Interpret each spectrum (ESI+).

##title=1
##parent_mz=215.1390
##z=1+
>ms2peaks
116.070;1000 (C5H10NO2+)
70.066;641 (C4H8N+)
72.082;271 (C4H10N+)
105.036;102
125.069;87 (C6H9N2O+)
172.133;82 (C9H18NO2+)
117.073;54
197.017;54
$$$$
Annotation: Likely formula C10H18N2O3 ([M+H]+, ion C10H19N2O3+). RT 0.4 min.

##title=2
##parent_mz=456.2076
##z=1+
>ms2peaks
276.144;1000 (C12H22NO6+)
258.134;339 (C12H20NO5+)
230.139;314 (C11H20NO4+)
132.104;179 (C6H14NO2+)
277.147;151
212.129;98 (C11H18NO3+)
210.113;90 (C11H16NO3+)
248.149;79 (C11H22NO5+)
438.201;78 (C18H32NO11+)
259.139;74
$$$$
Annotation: Likely formula C18H33NO12 ([M+H]+, ion C18H34NO12+). RT 0.4 min.
Possible structures for C18H33NO12 [M+H]+ (probability): CC(C)CC(NCC1(O)OCC(O)C(OC2OC(CO)C(O)C(O)C2O)C1O)C(=O)O 23% | CC(C)CC(NCC1(O)OC(CO)C(OC2OC(CO)C(O)C(O)C2O)C1O)C(=O)O 13% | none of these 64%

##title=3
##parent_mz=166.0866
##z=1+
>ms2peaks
120.081;1000 (C8H10N+ phenylalanine immonium)
103.054;739 (C8H7+)
105.045;108
121.084;100
104.058;69
91.055;64 (C7H7+ benzyl/tropylium)
93.070;61 (C7H9+ (piece *Cc1ccccc1))
95.049;55 (C6H7O+)
77.039;48
79.055;44 (C6H7+ (piece *c1ccccc1))
$$$$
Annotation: [M+H]+ of Phenylalanine (C9H11NO2); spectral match. NC(Cc1ccccc1)C(=O)O Isomers are not excluded. RT 0.5 min.

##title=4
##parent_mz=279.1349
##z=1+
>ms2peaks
136.076;1000 (C8H10NO+ tyrosine immonium)
116.070;300 (C5H10NO2+ (piece *N1CCCC1C(=O)O))
91.055;199 (C7H7+ benzyl/tropylium)
119.049;192 (C8H7O+)
137.080;72
70.066;50 (C4H8N+ pyrrolinium (proline/pyrrolidine immonium))
215.020;32
119.000;29
147.044;28 (C9H7O2+)
105.033;22
$$$$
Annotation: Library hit: tyrosyl-proline; C14H18N2O4; [M+H]+; C1CCN(C(=O)C(N)Cc2ccc(O)cc2)C1C(=O)O. No standard was run, so an isomer is possible. RT 0.6 min.

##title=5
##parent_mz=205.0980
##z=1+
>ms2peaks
146.060;1000 (C9H8NO+)
118.065;948 (C8H8N+ (piece *c1c[nH]c2ccccc12))
144.081;487 (C10H10N+)
143.073;487
132.081;302 (C9H10N+ (piece *Cc1c[nH]c2ccccc12))
115.054;211 (C9H7+)
142.065;211 (C10H8N+)
170.060;146 (C11H8NO+)
188.072;144 (C11H10NO2+)
130.065;141 (C9H8N+ indolylmethyl (quinolinium))
$$$$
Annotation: Level 2: Tryptophan | C11H12N2O2 | [M+H]+ | NC(Cc1c[nH]c2ccccc12)C(=O)O. RT 0.8 min.

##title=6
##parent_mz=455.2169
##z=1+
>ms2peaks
215.141;1000
70.064;125 (C4H8N+)
216.143;101
195.079;71
213.088;69 (C9H13N2O4+)
169.136;68
167.083;63 (C8H11N2O2+)
149.063;47
105.035;43 (C7H5O+)
140.071;43 (C7H10NO2+)
$$$$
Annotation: Likely formula C20H30N4O8 ([M+H]+, ion C20H31N4O8+). RT 2.3 min.
Possible structures for C20H30N4O8 [M+H]+ (probability): CC(C)C(NC(=O)C1CCCN1C(=O)C(CCC(=O)O)NC(=O)C1CCC(=O)N1)C(=O)O (in silico) 22% | none of these 78%

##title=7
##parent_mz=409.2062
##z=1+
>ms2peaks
409.205;1000 (C25H27F2N2O+ (precursor))
391.198;891 (C25H25F2N2+)
392.205;137
407.195;112
105.037;55
211.094;37
$$$$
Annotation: Ion C25H27F2N2O+; neutral C25H26F2N2O, RDBE 13; structure open. RT 2.7 min.

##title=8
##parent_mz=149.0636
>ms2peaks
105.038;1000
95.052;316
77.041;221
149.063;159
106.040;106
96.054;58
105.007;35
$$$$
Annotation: Not annotated. RT 4.2 min.

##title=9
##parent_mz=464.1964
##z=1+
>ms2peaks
149.061;1000 (C9H9O2+)
149.025;281 (C8H5O3+)
105.034;121 (C7H5O+)
150.065;86
193.088;50
89.060;43 (C4H9O2+)
461.257;40
233.082;39
393.093;32
277.072;28
$$$$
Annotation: Likely formula C23H26O9 ([M+NH4]+, ion C23H30NO9+). RT 5.2 min.
Possible structures for C23H26O9 [M+NH4]+ (probability): O=C(OCCOCCOC(=O)c1ccccc1C(=O)OCCOCCO)c1ccccc1 (in silico) 23% | none of these 77%

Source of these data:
Organism: Homo sapiens
MS platform: maXis
Preparation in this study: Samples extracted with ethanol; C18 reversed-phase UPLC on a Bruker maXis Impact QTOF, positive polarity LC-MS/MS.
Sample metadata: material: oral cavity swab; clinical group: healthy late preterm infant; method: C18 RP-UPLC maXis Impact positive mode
